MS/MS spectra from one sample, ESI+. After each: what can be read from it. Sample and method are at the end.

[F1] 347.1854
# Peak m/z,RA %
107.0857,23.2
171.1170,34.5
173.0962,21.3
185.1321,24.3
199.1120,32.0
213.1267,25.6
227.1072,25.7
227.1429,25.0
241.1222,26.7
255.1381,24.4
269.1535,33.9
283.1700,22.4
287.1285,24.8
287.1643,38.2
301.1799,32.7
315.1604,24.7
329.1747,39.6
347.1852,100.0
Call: Composition C20H27O5+; not identified further. Confidence 0.99. It comes off at 8.0 min.
Annotated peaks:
- 107.0857 C8H11+
- 171.1170 C13H15+ (loss of C7H12O5)
- 173.0962 C12H13O+ (loss of C8H14O4)
- 185.1321 C14H17+ (loss of C6H10O5)
- 199.1120 C14H15O+ (loss of C6H12O4)
- 213.1267 C15H17O+ (loss of C5H10O4)
- 227.1072 C15H15O2+ (loss of C5H12O3)
- 227.1429 C16H19O+ (loss of C4H8O4)
- 241.1222 C16H17O2+ (loss of C4H10O3)
- 255.1381 C17H19O2+ (loss of C3H8O3)
- 269.1535 C18H21O2+ (loss of C2H6O3)
- 283.1700 C19H23O2+ (loss of CH2O2 + H2O)
- 287.1285 C17H19O4+ (loss of C3H8O)
- 287.1643 C18H23O3+ (loss of C2H4O2)
- 301.1799 C19H25O3+ (loss of CH2O2)
- 329.1747 C20H25O4+ (loss of H2O)
- 347.1852 C20H27O5+ (precursor)

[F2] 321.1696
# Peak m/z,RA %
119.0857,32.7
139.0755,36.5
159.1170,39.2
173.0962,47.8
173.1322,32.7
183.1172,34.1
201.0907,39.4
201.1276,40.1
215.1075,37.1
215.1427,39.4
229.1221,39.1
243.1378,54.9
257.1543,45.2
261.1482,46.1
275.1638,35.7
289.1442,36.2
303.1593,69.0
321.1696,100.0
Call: C18H25O5+; most likely C18H24O5 as [M+H]+. No structure assigned. Confidence 0.84. It comes off at 8.1 min.
Annotated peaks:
- 119.0857 C9H11+
- 139.0755 C8H11O2+ (loss of C10H14O3)
- 159.1170 C12H15+ (loss of C6H10O5)
- 173.0962 C12H13O+ (loss of C6H12O4)
- 173.1322 C13H17+ (loss of C5H8O5)
- 183.1172 C14H15+ (loss of C4H10O5)
- 201.0907 C13H13O2+ (loss of C5H12O3)
- 201.1276 C14H17O+ (loss of C4H8O4)
- 215.1075 C14H15O2+ (loss of C4H10O3)
- 215.1427 C15H19O+ (loss of C3H6O4)
- 229.1221 C15H17O2+ (loss of C3H8O3)
- 243.1378 C16H19O2+ (loss of C2H6O3)
- 257.1543 C17H21O2+ (loss of CH2O2 + H2O)
- 261.1482 C16H21O3+ (loss of C2H4O2)
- 275.1638 C17H23O3+ (loss of CH2O2)
- 289.1442 C17H21O4+ (loss of CH4O)
- 303.1593 C18H23O4+ (loss of H2O)
- 321.1696 C18H25O5+ (precursor)

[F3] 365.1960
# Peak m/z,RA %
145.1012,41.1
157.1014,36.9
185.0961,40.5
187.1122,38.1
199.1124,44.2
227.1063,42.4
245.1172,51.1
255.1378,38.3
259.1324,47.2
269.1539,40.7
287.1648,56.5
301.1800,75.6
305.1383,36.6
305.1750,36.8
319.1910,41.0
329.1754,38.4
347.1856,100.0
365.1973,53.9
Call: Composition C20H29O6+; not identified further. Confidence 1.00. It comes off at 8.0 min.
Annotated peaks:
- 145.1012 C11H13+
- 157.1014 C12H13+
- 185.0961 C13H13O+ (loss of C7H16O5)
- 187.1122 C13H15O+ (loss of C7H14O5)
- 199.1124 C14H15O+ (loss of C6H14O5)
- 245.1172 C15H17O3+ (loss of C5H12O3)
- 255.1378 C17H19O2+ (loss of C3H10O4)
- 259.1324 C16H19O3+ (loss of C4H10O3)
- 269.1539 C18H21O2+ (loss of C2H8O4)
- 287.1648 C18H23O3+ (loss of C2H6O3)
- 301.1800 C19H25O3+ (loss of CH2O2 + H2O)
- 305.1383 C17H21O5+ (loss of C3H8O)
- 305.1750 C18H25O4+ (loss of C2H4O2)
- 319.1910 C19H27O4+ (loss of CH2O2)
- 329.1754 C20H25O4+ (loss of 2 H2O)
- 347.1856 C20H27O5+ (loss of H2O)
- 365.1973 C20H29O6+ (precursor)

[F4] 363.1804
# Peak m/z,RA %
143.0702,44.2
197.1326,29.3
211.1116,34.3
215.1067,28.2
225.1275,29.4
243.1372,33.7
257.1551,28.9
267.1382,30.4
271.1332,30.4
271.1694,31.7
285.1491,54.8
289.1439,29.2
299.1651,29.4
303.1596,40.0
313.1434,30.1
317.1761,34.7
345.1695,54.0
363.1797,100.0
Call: C20H27O6+; most likely C20H26O6 as [M+H]+. No structure assigned. Confidence 0.84. It comes off at 8.1 min.
Annotated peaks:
- 143.0702 C7H11O3+
- 197.1326 C15H17+ (loss of C5H10O6)
- 211.1116 C15H15O+ (loss of C5H12O5)
- 215.1067 C14H15O2+ (loss of C6H12O4)
- 225.1275 C16H17O+ (loss of C4H10O5)
- 243.1372 C16H19O2+ (loss of C4H8O4)
- 267.1382 C18H19O2+ (loss of C2H8O4)
- 271.1332 C17H19O3+ (loss of C3H8O3)
- 271.1694 C18H23O2+ (loss of C2H4O4)
- 285.1491 C18H21O3+ (loss of C2H6O3)
- 289.1439 C17H21O4+ (loss of C3H6O2)
- 299.1651 C19H23O3+ (loss of CH2O2 + H2O)
- 303.1596 C18H23O4+ (loss of C2H4O2)
- 313.1434 C19H21O4+ (loss of CH6O2)
- 345.1695 C20H25O5+ (loss of H2O)
- 363.1797 C20H27O6+ (precursor)

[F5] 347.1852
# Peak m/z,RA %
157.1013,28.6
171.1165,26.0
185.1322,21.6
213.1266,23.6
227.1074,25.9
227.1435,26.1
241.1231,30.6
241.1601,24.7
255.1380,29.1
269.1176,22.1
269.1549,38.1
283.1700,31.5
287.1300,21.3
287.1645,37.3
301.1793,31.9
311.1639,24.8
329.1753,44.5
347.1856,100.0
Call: Composition C20H27O5+; not identified further. Confidence 1.00. It comes off at 8.3 min.
Annotated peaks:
- 157.1013 C12H13+ (loss of C8H14O5)
- 171.1165 C13H15+ (loss of C7H12O5)
- 185.1322 C14H17+ (loss of C6H10O5)
- 213.1266 C15H17O+ (loss of C5H10O4)
- 227.1074 C15H15O2+ (loss of C5H12O3)
- 227.1435 C16H19O+ (loss of C4H8O4)
- 241.1231 C16H17O2+ (loss of C4H10O3)
- 255.1380 C17H19O2+ (loss of C3H8O3)
- 269.1176 C17H17O3+ (loss of C3H10O2)
- 283.1700 C19H23O2+ (loss of CH2O2 + H2O)
- 287.1645 C18H23O3+ (loss of C2H4O2)
- 301.1793 C19H25O3+ (loss of CH2O2)
- 311.1639 C20H23O3+ (loss of 2 H2O)
- 329.1753 C20H25O4+ (loss of H2O)
- 347.1856 C20H27O5+ (precursor)

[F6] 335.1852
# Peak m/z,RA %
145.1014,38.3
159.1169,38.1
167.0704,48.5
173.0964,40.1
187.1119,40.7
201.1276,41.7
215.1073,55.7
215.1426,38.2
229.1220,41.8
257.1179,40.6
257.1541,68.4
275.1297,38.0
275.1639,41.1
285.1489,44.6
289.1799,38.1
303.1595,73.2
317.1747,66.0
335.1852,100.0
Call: Composition C19H27O5+; not identified further. Confidence 1.00. It comes off at 8.3 min.
Annotated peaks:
- 145.1014 C11H13+ (loss of C8H14O5)
- 159.1169 C12H15+ (loss of C7H12O5)
- 167.0704 C9H11O3+ (loss of C10H16O2)
- 173.0964 C12H13O+ (loss of C7H14O4)
- 187.1119 C13H15O+ (loss of C6H12O4)
- 201.1276 C14H17O+ (loss of C5H10O4)
- 215.1073 C14H15O2+ (loss of C5H12O3)
- 215.1426 C15H19O+ (loss of C4H8O4)
- 229.1220 C15H17O2+ (loss of C4H10O3)
- 257.1179 C16H17O3+ (loss of C3H10O2)
- 257.1541 C17H21O2+ (loss of C2H6O3)
- 275.1639 C17H23O3+ (loss of C2H4O2)
- 285.1489 C18H21O3+ (loss of CH6O2)
- 289.1799 C18H25O3+ (loss of CH2O2)
- 303.1595 C18H23O4+ (loss of CH4O)
- 317.1747 C19H25O4+ (loss of H2O)
- 335.1852 C19H27O5+ (precursor)

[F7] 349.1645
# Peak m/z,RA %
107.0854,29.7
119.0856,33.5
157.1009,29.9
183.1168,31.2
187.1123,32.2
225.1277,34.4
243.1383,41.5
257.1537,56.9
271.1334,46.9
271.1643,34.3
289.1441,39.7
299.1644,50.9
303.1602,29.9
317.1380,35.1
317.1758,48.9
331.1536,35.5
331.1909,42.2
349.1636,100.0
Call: Composition C19H25O6+; not identified further. Confidence 0.99. It comes off at 8.2 min.
Annotated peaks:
- 107.0854 C8H11+
- 119.0856 C9H11+
- 157.1009 C12H13+ (loss of C7H12O6)
- 183.1168 C14H15+ (loss of C5H10O6)
- 187.1123 C13H15O+ (loss of C6H10O5)
- 225.1277 C16H17O+ (loss of C3H8O5)
- 243.1383 C16H19O2+ (loss of C3H6O4)
- 257.1537 C17H21O2+ (loss of C2H4O4)
- 271.1334 C17H19O3+ (loss of C2H6O3)
- 289.1441 C17H21O4+ (loss of C2H4O2)
- 303.1602 C18H23O4+ (loss of CH2O2)
- 317.1380 C18H21O5+ (loss of CH4O)
- 331.1536 C19H23O5+ (loss of H2O)
- 349.1636 C19H25O6+ (precursor)

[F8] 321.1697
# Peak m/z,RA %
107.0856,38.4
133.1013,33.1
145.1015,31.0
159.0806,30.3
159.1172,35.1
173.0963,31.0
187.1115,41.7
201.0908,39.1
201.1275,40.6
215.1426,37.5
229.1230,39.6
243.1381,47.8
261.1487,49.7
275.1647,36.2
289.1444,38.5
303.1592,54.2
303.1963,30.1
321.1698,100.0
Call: C18H25O5+; most likely C18H24O5 as [M+H]+. No structure assigned. Confidence 0.86. It comes off at 8.2 min.
Annotated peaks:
- 107.0856 C8H11+
- 133.1013 C10H13+ (loss of C8H12O5)
- 145.1015 C11H13+ (loss of C7H12O5)
- 159.0806 C11H11O+ (loss of C7H14O4)
- 159.1172 C12H15+ (loss of C6H10O5)
- 173.0963 C12H13O+ (loss of C6H12O4)
- 187.1115 C13H15O+ (loss of C5H10O4)
- 201.0908 C13H13O2+ (loss of C5H12O3)
- 201.1275 C14H17O+ (loss of C4H8O4)
- 215.1426 C15H19O+ (loss of C3H6O4)
- 229.1230 C15H17O2+ (loss of C3H8O3)
- 243.1381 C16H19O2+ (loss of C2H6O3)
- 261.1487 C16H21O3+ (loss of C2H4O2)
- 275.1647 C17H23O3+ (loss of CH2O2)
- 289.1444 C17H21O4+ (loss of CH4O)
- 303.1592 C18H23O4+ (loss of H2O)
- 321.1698 C18H25O5+ (precursor)

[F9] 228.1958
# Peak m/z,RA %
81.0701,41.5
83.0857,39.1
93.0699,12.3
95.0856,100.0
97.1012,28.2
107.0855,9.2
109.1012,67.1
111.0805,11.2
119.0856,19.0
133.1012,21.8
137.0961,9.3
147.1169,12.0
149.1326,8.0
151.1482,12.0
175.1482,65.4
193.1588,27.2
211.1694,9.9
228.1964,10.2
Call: Composition C13H26NO2+; not identified further. Class: Fatty Acyls. Confidence 1.00. It comes off at 8.3 min.
Annotated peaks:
- 81.0701 C6H9+ (loss of C7H17NO2)
- 83.0857 C6H11+ (loss of C7H15NO2)
- 93.0699 C7H9+ (loss of C6H17NO2)
- 95.0856 C7H11+ (loss of C6H15NO2)
- 97.1012 C7H13+ (loss of C6H13NO2)
- 107.0855 C8H11+ (loss of C5H15NO2)
- 109.1012 C8H13+ (loss of C5H13NO2)
- 111.0805 C7H11O+ (loss of C6H15NO)
- 119.0856 C9H11+ (loss of C4H15NO2)
- 133.1012 C10H13+ (loss of C3H13NO2)
- 147.1169 C11H15+ (loss of C2H11NO2)
- 149.1326 C11H17+ (loss of C2H9NO2)
- 151.1482 C11H19+ (loss of C2H7NO2)
- 175.1482 C13H19+ (loss of 2 H2O + NH3)
- 193.1588 C13H21O+ (loss of H2O + NH3)
- 211.1694 C13H23O2+ (loss of NH3)
- 228.1964 C13H26NO2+ (precursor)

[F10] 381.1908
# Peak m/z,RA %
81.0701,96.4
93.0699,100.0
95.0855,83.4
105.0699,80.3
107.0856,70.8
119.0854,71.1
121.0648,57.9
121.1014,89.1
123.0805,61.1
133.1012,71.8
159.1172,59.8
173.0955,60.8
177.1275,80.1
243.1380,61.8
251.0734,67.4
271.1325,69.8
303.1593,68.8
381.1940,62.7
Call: C20H29O7+; most likely C20H28O7 as [M+H]+. No structure assigned. Confidence 0.92. It comes off at 8.4 min.
Annotated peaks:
- 81.0701 C6H9+
- 93.0699 C7H9+
- 95.0855 C7H11+
- 105.0699 C8H9+
- 107.0856 C8H11+
- 119.0854 C9H11+
- 121.0648 C8H9O+
- 121.1014 C9H13+
- 123.0805 C8H11O+
- 133.1012 C10H13+
- 159.1172 C12H15+
- 173.0955 C12H13O+
- 177.1275 C12H17O+
- 243.1380 C16H19O2+ (loss of C4H10O5)
- 271.1325 C17H19O3+ (loss of C3H10O4)
- 303.1593 C18H23O4+ (loss of C2H6O3)
- 381.1940 C20H29O7+ (precursor)

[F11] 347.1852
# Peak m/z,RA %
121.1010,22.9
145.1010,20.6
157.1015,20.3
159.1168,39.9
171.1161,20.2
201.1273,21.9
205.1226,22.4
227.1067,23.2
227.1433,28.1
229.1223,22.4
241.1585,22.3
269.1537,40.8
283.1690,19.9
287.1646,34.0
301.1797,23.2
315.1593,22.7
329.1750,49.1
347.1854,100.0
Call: Composition C20H27O5+; not identified further. Confidence 1.00. It comes off at 8.6 min.
Annotated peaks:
- 121.1010 C9H13+
- 145.1010 C11H13+
- 157.1015 C12H13+ (loss of C8H14O5)
- 159.1168 C12H15+ (loss of C8H12O5)
- 171.1161 C13H15+ (loss of C7H12O5)
- 201.1273 C14H17O+ (loss of C6H10O4)
- 205.1226 C13H17O2+ (loss of C7H10O3)
- 227.1067 C15H15O2+ (loss of C5H12O3)
- 227.1433 C16H19O+ (loss of C4H8O4)
- 229.1223 C15H17O2+ (loss of C5H10O3)
- 241.1585 C17H21O+ (loss of C3H6O4)
- 269.1537 C18H21O2+ (loss of C2H6O3)
- 283.1690 C19H23O2+ (loss of CH2O2 + H2O)
- 287.1646 C18H23O3+ (loss of C2H4O2)
- 301.1797 C19H25O3+ (loss of CH2O2)
- 315.1593 C19H23O4+ (loss of CH4O)
- 329.1750 C20H25O4+ (loss of H2O)
- 347.1854 C20H27O5+ (precursor)

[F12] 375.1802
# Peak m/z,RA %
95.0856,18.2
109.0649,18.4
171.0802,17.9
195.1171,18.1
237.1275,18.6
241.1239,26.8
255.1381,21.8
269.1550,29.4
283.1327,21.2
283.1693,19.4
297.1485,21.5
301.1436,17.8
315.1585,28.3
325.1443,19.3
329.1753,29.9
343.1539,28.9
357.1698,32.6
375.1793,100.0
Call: Composition C21H27O6+; not identified further. Confidence 0.99. It comes off at 8.0 min.
Annotated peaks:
- 95.0856 C7H11+
- 109.0649 C7H9O+
- 171.0802 C12H11O+
- 195.1171 C15H15+ (loss of C6H12O6)
- 237.1275 C17H17O+ (loss of C4H10O5)
- 255.1381 C17H19O2+ (loss of C4H8O4)
- 283.1327 C18H19O3+ (loss of C3H8O3)
- 283.1693 C19H23O2+ (loss of C2H4O4)
- 297.1485 C19H21O3+ (loss of C2H6O3)
- 301.1436 C18H21O4+ (loss of C3H6O2)
- 315.1585 C19H23O4+ (loss of C2H4O2)
- 325.1443 C20H21O4+ (loss of CH6O2)
- 329.1753 C20H25O4+ (loss of CH2O2)
- 343.1539 C20H23O5+ (loss of CH4O)
- 357.1698 C21H25O5+ (loss of H2O)
- 375.1793 C21H27O6+ (precursor)

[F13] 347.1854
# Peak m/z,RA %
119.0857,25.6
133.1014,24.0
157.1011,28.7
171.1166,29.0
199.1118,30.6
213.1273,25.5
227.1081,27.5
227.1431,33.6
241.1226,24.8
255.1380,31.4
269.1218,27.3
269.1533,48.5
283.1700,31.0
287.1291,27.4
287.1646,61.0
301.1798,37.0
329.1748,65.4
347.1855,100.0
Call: Composition C20H27O5+; not identified further. Confidence 1.00. It comes off at 8.4 min.
Annotated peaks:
- 119.0857 C9H11+
- 133.1014 C10H13+
- 157.1011 C12H13+ (loss of C8H14O5)
- 171.1166 C13H15+ (loss of C7H12O5)
- 199.1118 C14H15O+ (loss of C6H12O4)
- 213.1273 C15H17O+ (loss of C5H10O4)
- 227.1431 C16H19O+ (loss of C4H8O4)
- 241.1226 C16H17O2+ (loss of C4H10O3)
- 255.1380 C17H19O2+ (loss of C3H8O3)
- 269.1533 C18H21O2+ (loss of C2H6O3)
- 283.1700 C19H23O2+ (loss of CH2O2 + H2O)
- 287.1646 C18H23O3+ (loss of C2H4O2)
- 301.1798 C19H25O3+ (loss of CH2O2)
- 329.1748 C20H25O4+ (loss of H2O)
- 347.1855 C20H27O5+ (precursor)

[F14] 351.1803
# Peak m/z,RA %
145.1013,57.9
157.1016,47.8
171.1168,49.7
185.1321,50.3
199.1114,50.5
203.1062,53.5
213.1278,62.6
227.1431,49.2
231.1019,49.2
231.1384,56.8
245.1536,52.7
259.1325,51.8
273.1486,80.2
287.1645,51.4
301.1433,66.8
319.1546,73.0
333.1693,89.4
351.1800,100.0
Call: C19H27O6+; most likely C19H26O6 as [M+H]+. No structure assigned. Confidence 0.87. It comes off at 8.0 min.
Annotated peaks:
- 145.1013 C11H13+
- 157.1016 C12H13+ (loss of C7H14O6)
- 171.1168 C13H15+ (loss of C6H12O6)
- 185.1321 C14H17+ (loss of C5H10O6)
- 199.1114 C14H15O+ (loss of C5H12O5)
- 203.1062 C13H15O2+ (loss of C6H12O4)
- 213.1278 C15H17O+ (loss of C4H10O5)
- 227.1431 C16H19O+ (loss of C3H8O5)
- 231.1019 C14H15O3+ (loss of C5H12O3)
- 231.1384 C15H19O2+ (loss of C4H8O4)
- 245.1536 C16H21O2+ (loss of C3H6O4)
- 259.1325 C16H19O3+ (loss of C3H8O3)
- 273.1486 C17H21O3+ (loss of C2H6O3)
- 287.1645 C18H23O3+ (loss of CH2O2 + H2O)
- 301.1433 C18H21O4+ (loss of CH6O2)
- 319.1546 C18H23O5+ (loss of CH4O)
- 333.1693 C19H25O5+ (loss of H2O)
- 351.1800 C19H27O6+ (precursor)

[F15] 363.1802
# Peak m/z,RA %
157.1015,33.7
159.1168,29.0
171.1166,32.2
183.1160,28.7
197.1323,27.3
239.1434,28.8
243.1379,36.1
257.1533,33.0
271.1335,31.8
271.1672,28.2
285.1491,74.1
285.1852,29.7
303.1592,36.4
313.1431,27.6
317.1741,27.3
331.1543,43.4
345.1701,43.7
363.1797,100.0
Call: Composition C20H27O6+; not identified further. Confidence 1.00. It comes off at 8.4 min.
Annotated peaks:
- 157.1015 C12H13+
- 159.1168 C12H15+
- 171.1166 C13H15+ (loss of C7H12O6)
- 183.1160 C14H15+ (loss of C6H12O6)
- 197.1323 C15H17+ (loss of C5H10O6)
- 239.1434 C17H19O+ (loss of C3H8O5)
- 243.1379 C16H19O2+ (loss of C4H8O4)
- 257.1533 C17H21O2+ (loss of C3H6O4)
- 271.1335 C17H19O3+ (loss of C3H8O3)
- 285.1491 C18H21O3+ (loss of C2H6O3)
- 285.1852 C19H25O2+ (loss of CH2O4)
- 303.1592 C18H23O4+ (loss of C2H4O2)
- 313.1431 C19H21O4+ (loss of CH6O2)
- 317.1741 C19H25O4+ (loss of CH2O2)
- 331.1543 C19H23O5+ (loss of CH4O)
- 345.1701 C20H25O5+ (loss of H2O)
- 363.1797 C20H27O6+ (precursor)

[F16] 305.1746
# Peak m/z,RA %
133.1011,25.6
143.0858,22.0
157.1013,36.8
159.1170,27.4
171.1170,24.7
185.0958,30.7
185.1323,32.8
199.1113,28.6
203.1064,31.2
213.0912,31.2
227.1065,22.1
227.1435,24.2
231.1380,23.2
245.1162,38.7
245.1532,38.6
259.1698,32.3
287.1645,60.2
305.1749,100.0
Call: Composition C18H25O4+; not identified further. Confidence 1.00. It comes off at 8.3 min.
Annotated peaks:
- 133.1011 C10H13+ (loss of C8H12O4)
- 143.0858 C11H11+ (loss of C7H14O4)
- 157.1013 C12H13+ (loss of C6H12O4)
- 159.1170 C12H15+ (loss of C6H10O4)
- 171.1170 C13H15+ (loss of C5H10O4)
- 185.0958 C13H13O+ (loss of C5H12O3)
- 185.1323 C14H17+ (loss of C4H8O4)
- 199.1113 C14H15O+ (loss of C4H10O3)
- 203.1064 C13H15O2+ (loss of C5H10O2)
- 227.1065 C15H15O2+ (loss of C3H10O2)
- 227.1435 C16H19O+ (loss of C2H6O3)
- 231.1380 C15H19O2+ (loss of C3H6O2)
- 245.1532 C16H21O2+ (loss of C2H4O2)
- 259.1698 C17H23O2+ (loss of CH2O2)
- 287.1645 C18H23O3+ (loss of H2O)
- 305.1749 C18H25O4+ (precursor)

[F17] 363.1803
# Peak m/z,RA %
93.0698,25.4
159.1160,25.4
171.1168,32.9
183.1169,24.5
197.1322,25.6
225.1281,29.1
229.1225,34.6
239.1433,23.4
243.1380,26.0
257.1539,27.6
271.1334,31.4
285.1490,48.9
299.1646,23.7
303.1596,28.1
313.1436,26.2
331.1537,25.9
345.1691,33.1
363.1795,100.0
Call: C20H27O6+; most likely C20H26O6 as [M+H]+. No structure assigned. Confidence 0.83. It comes off at 8.6 min.
Annotated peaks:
- 93.0698 C7H9+
- 159.1160 C12H15+
- 171.1168 C13H15+ (loss of C7H12O6)
- 183.1169 C14H15+ (loss of C6H12O6)
- 197.1322 C15H17+ (loss of C5H10O6)
- 225.1281 C16H17O+ (loss of C4H10O5)
- 229.1225 C15H17O2+ (loss of C5H10O4)
- 239.1433 C17H19O+ (loss of C3H8O5)
- 243.1380 C16H19O2+ (loss of C4H8O4)
- 257.1539 C17H21O2+ (loss of C3H6O4)
- 271.1334 C17H19O3+ (loss of C3H8O3)
- 285.1490 C18H21O3+ (loss of C2H6O3)
- 299.1646 C19H23O3+ (loss of CH2O2 + H2O)
- 303.1596 C18H23O4+ (loss of C2H4O2)
- 313.1436 C19H21O4+ (loss of CH6O2)
- 331.1537 C19H23O5+ (loss of CH4O)
- 345.1691 C20H25O5+ (loss of H2O)
- 363.1795 C20H27O6+ (precursor)
Structure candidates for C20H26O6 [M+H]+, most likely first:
- 6% COC1CC2(C)C(=O)OC3C(O)c4c(cc(=O)oc4C(C)C)C(C)(C1)C32
- 5% Scabrolide C, C=C(C)C1CC(=O)CC2OC(C)(CC2=O)CC2C=C(C(=O)O2)C(OC)C1
- 4% COC1=C(C)C2CC(=O)OC3CC4CCC(O)C(=O)C4(C)C(C1=O)C32C
- 3% C=C1CC23CC1CCC2C1(CCC(=O)O)OC(=O)C(C)C1C3C(=O)OC
- 82% not listed

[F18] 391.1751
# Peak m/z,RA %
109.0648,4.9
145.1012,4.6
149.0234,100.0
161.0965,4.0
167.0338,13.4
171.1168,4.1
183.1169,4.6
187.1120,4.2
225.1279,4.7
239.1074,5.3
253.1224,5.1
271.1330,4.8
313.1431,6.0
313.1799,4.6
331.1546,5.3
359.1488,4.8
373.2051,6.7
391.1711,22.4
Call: C21H27O7+; most likely C21H26O7 as [M+H]+. No structure assigned. Confidence 0.77. It comes off at 8.2 min.
Annotated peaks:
- 109.0648 C7H9O+
- 145.1012 C11H13+
- 149.0234 C8H5O3+
- 167.0338 C8H7O4+
- 171.1168 C13H15+
- 183.1169 C14H15+
- 187.1120 C13H15O+
- 225.1279 C16H17O+ (loss of C5H10O6)
- 239.1074 C16H15O2+ (loss of C5H12O5)
- 253.1224 C17H17O2+ (loss of C4H10O5)
- 271.1330 C17H19O3+ (loss of C4H8O4)
- 313.1431 C19H21O4+ (loss of C2H6O3)
- 313.1799 C20H25O3+ (loss of CH2O4)
- 331.1546 C19H23O5+ (loss of C2H4O2)
- 359.1488 C20H23O6+ (loss of CH4O)
- 391.1711 C21H27O7+ (precursor)

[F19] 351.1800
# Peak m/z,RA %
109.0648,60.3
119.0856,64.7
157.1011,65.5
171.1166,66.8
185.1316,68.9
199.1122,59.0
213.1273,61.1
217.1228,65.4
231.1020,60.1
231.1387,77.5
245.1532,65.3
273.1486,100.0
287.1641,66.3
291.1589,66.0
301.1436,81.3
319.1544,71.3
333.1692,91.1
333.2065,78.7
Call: C19H27O6+; most likely C19H26O6 as [M+H]+. No structure assigned. Confidence 0.85. It comes off at 8.2 min.
Annotated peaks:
- 109.0648 C7H9O+
- 119.0856 C9H11+
- 157.1011 C12H13+ (loss of C7H14O6)
- 171.1166 C13H15+ (loss of C6H12O6)
- 185.1316 C14H17+ (loss of C5H10O6)
- 199.1122 C14H15O+ (loss of C5H12O5)
- 213.1273 C15H17O+ (loss of C4H10O5)
- 217.1228 C14H17O2+ (loss of C5H10O4)
- 231.1020 C14H15O3+ (loss of C5H12O3)
- 231.1387 C15H19O2+ (loss of C4H8O4)
- 245.1532 C16H21O2+ (loss of C3H6O4)
- 273.1486 C17H21O3+ (loss of C2H6O3)
- 287.1641 C18H23O3+ (loss of CH2O2 + H2O)
- 291.1589 C17H23O4+ (loss of C2H4O2)
- 301.1436 C18H21O4+ (loss of CH6O2)
- 319.1544 C18H23O5+ (loss of CH4O)
- 333.1692 C19H25O5+ (loss of H2O)

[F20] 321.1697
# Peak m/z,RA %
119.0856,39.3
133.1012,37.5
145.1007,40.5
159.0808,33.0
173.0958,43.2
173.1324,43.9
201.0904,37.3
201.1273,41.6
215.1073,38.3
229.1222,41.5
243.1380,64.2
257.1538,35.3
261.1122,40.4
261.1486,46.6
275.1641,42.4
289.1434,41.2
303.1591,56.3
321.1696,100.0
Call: C18H25O5+; most likely C18H24O5 as [M+H]+. No structure assigned. Confidence 0.84. It comes off at 8.3 min.
Annotated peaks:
- 119.0856 C9H11+
- 133.1012 C10H13+ (loss of C8H12O5)
- 145.1007 C11H13+ (loss of C7H12O5)
- 159.0808 C11H11O+ (loss of C7H14O4)
- 173.0958 C12H13O+ (loss of C6H12O4)
- 173.1324 C13H17+ (loss of C5H8O5)
- 201.0904 C13H13O2+ (loss of C5H12O3)
- 201.1273 C14H17O+ (loss of C4H8O4)
- 215.1073 C14H15O2+ (loss of C4H10O3)
- 229.1222 C15H17O2+ (loss of C3H8O3)
- 243.1380 C16H19O2+ (loss of C2H6O3)
- 257.1538 C17H21O2+ (loss of CH2O2 + H2O)
- 261.1122 C15H17O4+ (loss of C3H8O)
- 261.1486 C16H21O3+ (loss of C2H4O2)
- 275.1641 C17H23O3+ (loss of CH2O2)
- 289.1434 C17H21O4+ (loss of CH4O)
- 303.1591 C18H23O4+ (loss of H2O)
- 321.1696 C18H25O5+ (precursor)

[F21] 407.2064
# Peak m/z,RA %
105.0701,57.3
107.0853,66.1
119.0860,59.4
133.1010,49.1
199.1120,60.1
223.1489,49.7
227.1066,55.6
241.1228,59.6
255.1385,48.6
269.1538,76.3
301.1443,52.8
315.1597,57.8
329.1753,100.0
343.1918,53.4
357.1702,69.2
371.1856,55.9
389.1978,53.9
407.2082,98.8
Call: C22H31O7+; most likely C22H30O7 as [M+H]+. No structure assigned. Confidence 0.91. It comes off at 8.0 min.
Annotated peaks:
- 105.0701 C8H9+
- 107.0853 C8H11+
- 119.0860 C9H11+
- 133.1010 C10H13+
- 199.1120 C14H15O+
- 223.1489 C17H19+ (loss of C5H12O7)
- 227.1066 C15H15O2+ (loss of C7H16O5)
- 241.1228 C16H17O2+ (loss of C6H14O5)
- 255.1385 C17H19O2+ (loss of C5H12O5)
- 269.1538 C18H21O2+ (loss of C4H10O5)
- 301.1443 C18H21O4+ (loss of C4H10O3)
- 315.1597 C19H23O4+ (loss of C3H8O3)
- 329.1753 C20H25O4+ (loss of C2H6O3)
- 357.1702 C21H25O5+ (loss of CH6O2)
- 371.1856 C22H27O5+ (loss of 2 H2O)
- 407.2082 C22H31O7+ (precursor)

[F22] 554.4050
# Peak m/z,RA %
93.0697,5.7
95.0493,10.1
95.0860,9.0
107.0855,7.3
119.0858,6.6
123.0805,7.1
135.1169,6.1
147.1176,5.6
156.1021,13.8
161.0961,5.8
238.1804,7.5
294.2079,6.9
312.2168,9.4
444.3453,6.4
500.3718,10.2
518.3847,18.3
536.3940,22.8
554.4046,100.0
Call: Composition C31H56NO7+; not identified further. Confidence 0.94. It comes off at 8.6 min.
Annotated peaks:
- 93.0697 C7H9+
- 95.0493 C6H7O+
- 95.0860 C7H11+
- 107.0855 C8H11+
- 119.0858 C9H11+
- 123.0805 C8H11O+
- 135.1169 C10H15+
- 147.1176 C11H15+
- 156.1021 C8H14NO2+
- 161.0961 C11H13O+
- 238.1804 C14H24NO2+
- 312.2168 C17H30NO4+
- 518.3847 C31H52NO5+ (loss of 2 H2O)
- 536.3940 C31H54NO6+ (loss of H2O)
- 554.4046 C31H56NO7+ (precursor)

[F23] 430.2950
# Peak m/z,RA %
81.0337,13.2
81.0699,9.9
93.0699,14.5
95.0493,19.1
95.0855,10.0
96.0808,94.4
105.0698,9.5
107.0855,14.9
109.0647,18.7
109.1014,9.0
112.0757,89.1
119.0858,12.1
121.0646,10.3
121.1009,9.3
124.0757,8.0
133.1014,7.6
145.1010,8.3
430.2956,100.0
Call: Composition C26H40NO4+; not identified further. Confidence 1.00. It comes off at 8.3 min.
Annotated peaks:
- 81.0337 C5H5O+
- 81.0699 C6H9+
- 93.0699 C7H9+
- 95.0493 C6H7O+
- 95.0855 C7H11+
- 96.0808 C6H10N+
- 105.0698 C8H9+
- 107.0855 C8H11+
- 109.0647 C7H9O+
- 109.1014 C8H13+
- 112.0757 C6H10NO+
- 119.0858 C9H11+
- 121.0646 C8H9O+
- 121.1009 C9H13+
- 124.0757 C7H10NO+
- 133.1014 C10H13+
- 145.1010 C11H13+
- 430.2956 C26H40NO4+ (precursor)

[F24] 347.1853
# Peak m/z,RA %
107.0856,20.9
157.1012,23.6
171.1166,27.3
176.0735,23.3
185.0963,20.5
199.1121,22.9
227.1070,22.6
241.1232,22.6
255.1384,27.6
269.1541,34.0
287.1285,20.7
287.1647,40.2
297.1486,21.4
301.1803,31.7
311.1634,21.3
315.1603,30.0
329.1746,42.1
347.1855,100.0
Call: Composition C20H27O5+; not identified further. Confidence 1.00. It comes off at 8.1 min.
Annotated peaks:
- 107.0856 C8H11+
- 157.1012 C12H13+ (loss of C8H14O5)
- 171.1166 C13H15+ (loss of C7H12O5)
- 185.0963 C13H13O+ (loss of C7H14O4)
- 199.1121 C14H15O+ (loss of C6H12O4)
- 227.1070 C15H15O2+ (loss of C5H12O3)
- 241.1232 C16H17O2+ (loss of C4H10O3)
- 255.1384 C17H19O2+ (loss of C3H8O3)
- 269.1541 C18H21O2+ (loss of C2H6O3)
- 287.1285 C17H19O4+ (loss of C3H8O)
- 287.1647 C18H23O3+ (loss of C2H4O2)
- 297.1486 C19H21O3+ (loss of CH6O2)
- 301.1803 C19H25O3+ (loss of CH2O2)
- 311.1634 C20H23O3+ (loss of 2 H2O)
- 329.1746 C20H25O4+ (loss of H2O)
- 347.1855 C20H27O5+ (precursor)

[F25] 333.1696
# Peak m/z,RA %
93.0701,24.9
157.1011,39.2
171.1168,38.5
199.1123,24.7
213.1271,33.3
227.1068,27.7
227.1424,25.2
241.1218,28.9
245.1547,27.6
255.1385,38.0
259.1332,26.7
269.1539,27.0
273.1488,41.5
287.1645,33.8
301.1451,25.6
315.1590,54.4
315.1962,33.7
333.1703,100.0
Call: Composition C19H25O5+; not identified further. Confidence 0.99. It comes off at 8.2 min.
Annotated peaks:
- 93.0701 C7H9+
- 157.1011 C12H13+ (loss of C7H12O5)
- 171.1168 C13H15+ (loss of C6H10O5)
- 199.1123 C14H15O+ (loss of C5H10O4)
- 213.1271 C15H17O+ (loss of C4H8O4)
- 227.1068 C15H15O2+ (loss of C4H10O3)
- 227.1424 C16H19O+ (loss of C3H6O4)
- 241.1218 C16H17O2+ (loss of C3H8O3)
- 255.1385 C17H19O2+ (loss of C2H6O3)
- 259.1332 C16H19O3+ (loss of C3H6O2)
- 269.1539 C18H21O2+ (loss of CH2O2 + H2O)
- 273.1488 C17H21O3+ (loss of C2H4O2)
- 287.1645 C18H23O3+ (loss of CH2O2)
- 315.1590 C19H23O4+ (loss of H2O)
- 333.1703 C19H25O5+ (precursor)

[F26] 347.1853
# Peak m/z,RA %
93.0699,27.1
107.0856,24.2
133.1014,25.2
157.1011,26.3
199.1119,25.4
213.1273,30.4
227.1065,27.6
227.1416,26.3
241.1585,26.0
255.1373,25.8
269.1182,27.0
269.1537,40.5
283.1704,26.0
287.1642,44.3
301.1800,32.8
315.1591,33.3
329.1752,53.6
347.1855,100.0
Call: Composition C20H27O5+; not identified further. Confidence 1.00. It comes off at 8.5 min.
Annotated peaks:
- 93.0699 C7H9+
- 107.0856 C8H11+
- 133.1014 C10H13+
- 157.1011 C12H13+ (loss of C8H14O5)
- 199.1119 C14H15O+ (loss of C6H12O4)
- 213.1273 C15H17O+ (loss of C5H10O4)
- 227.1065 C15H15O2+ (loss of C5H12O3)
- 241.1585 C17H21O+ (loss of C3H6O4)
- 255.1373 C17H19O2+ (loss of C3H8O3)
- 269.1182 C17H17O3+ (loss of C3H10O2)
- 269.1537 C18H21O2+ (loss of C2H6O3)
- 287.1642 C18H23O3+ (loss of C2H4O2)
- 301.1800 C19H25O3+ (loss of CH2O2)
- 315.1591 C19H23O4+ (loss of CH4O)
- 329.1752 C20H25O4+ (loss of H2O)
- 347.1855 C20H27O5+ (precursor)

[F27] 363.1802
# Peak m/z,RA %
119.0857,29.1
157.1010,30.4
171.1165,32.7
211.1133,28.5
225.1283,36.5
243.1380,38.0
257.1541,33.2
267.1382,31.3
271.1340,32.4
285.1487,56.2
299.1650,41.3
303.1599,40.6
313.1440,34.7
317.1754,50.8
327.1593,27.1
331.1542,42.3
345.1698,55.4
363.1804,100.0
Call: C20H27O6+; most likely C20H26O6 as [M+H]+. No structure assigned. Confidence 0.88. It comes off at 8.3 min.
Annotated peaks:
- 119.0857 C9H11+
- 157.1010 C12H13+
- 171.1165 C13H15+ (loss of C7H12O6)
- 225.1283 C16H17O+ (loss of C4H10O5)
- 243.1380 C16H19O2+ (loss of C4H8O4)
- 257.1541 C17H21O2+ (loss of C3H6O4)
- 267.1382 C18H19O2+ (loss of C2H8O4)
- 285.1487 C18H21O3+ (loss of C2H6O3)
- 299.1650 C19H23O3+ (loss of CH2O2 + H2O)
- 303.1599 C18H23O4+ (loss of C2H4O2)
- 313.1440 C19H21O4+ (loss of CH6O2)
- 317.1754 C19H25O4+ (loss of CH2O2)
- 327.1593 C20H23O4+ (loss of 2 H2O)
- 331.1542 C19H23O5+ (loss of CH4O)
- 345.1698 C20H25O5+ (loss of H2O)
- 363.1804 C20H27O6+ (precursor)

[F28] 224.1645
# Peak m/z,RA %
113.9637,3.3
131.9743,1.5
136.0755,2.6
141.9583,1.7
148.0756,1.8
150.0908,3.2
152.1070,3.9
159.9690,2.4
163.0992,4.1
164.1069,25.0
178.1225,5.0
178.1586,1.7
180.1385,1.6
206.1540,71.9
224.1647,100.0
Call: C13H22NO2+; most likely C13H21NO2 as [M+H]+. No structure assigned. Confidence 0.87. It comes off at 8.0 min.
Annotated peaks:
- 150.0908 C9H12NO+ (loss of C4H10O)
- 152.1070 C9H14NO+ (loss of C4H8O)
- 164.1069 C10H14NO+ (loss of C3H8O)
- 178.1225 C11H16NO+ (loss of C2H6O)
- 206.1540 C13H20NO+ (loss of H2O)
- 224.1647 C13H22NO2+ (precursor)

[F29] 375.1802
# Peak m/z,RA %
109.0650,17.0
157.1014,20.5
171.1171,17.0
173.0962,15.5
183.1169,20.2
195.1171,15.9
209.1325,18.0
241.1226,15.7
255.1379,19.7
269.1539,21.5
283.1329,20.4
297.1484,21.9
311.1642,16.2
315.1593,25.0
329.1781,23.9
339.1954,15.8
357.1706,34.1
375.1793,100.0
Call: Composition C21H27O6+; not identified further. Confidence 1.00. It comes off at 8.1 min.
Annotated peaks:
- 109.0650 C7H9O+
- 157.1014 C12H13+
- 171.1171 C13H15+
- 173.0962 C12H13O+
- 183.1169 C14H15+ (loss of C7H12O6)
- 195.1171 C15H15+ (loss of C6H12O6)
- 209.1325 C16H17+ (loss of C5H10O6)
- 241.1226 C16H17O2+ (loss of C5H10O4)
- 255.1379 C17H19O2+ (loss of C4H8O4)
- 269.1539 C18H21O2+ (loss of C3H6O4)
- 283.1329 C18H19O3+ (loss of C3H8O3)
- 297.1484 C19H21O3+ (loss of C2H6O3)
- 311.1642 C20H23O3+ (loss of CH2O2 + H2O)
- 315.1593 C19H23O4+ (loss of C2H4O2)
- 357.1706 C21H25O5+ (loss of H2O)
- 375.1793 C21H27O6+ (precursor)

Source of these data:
Source given for the study: environmental samples
MS platform: Q Exactive
Sample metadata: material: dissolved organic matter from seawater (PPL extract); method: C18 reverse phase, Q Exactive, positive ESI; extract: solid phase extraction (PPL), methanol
Project: Lab ETNP 2017 and 2018
Repository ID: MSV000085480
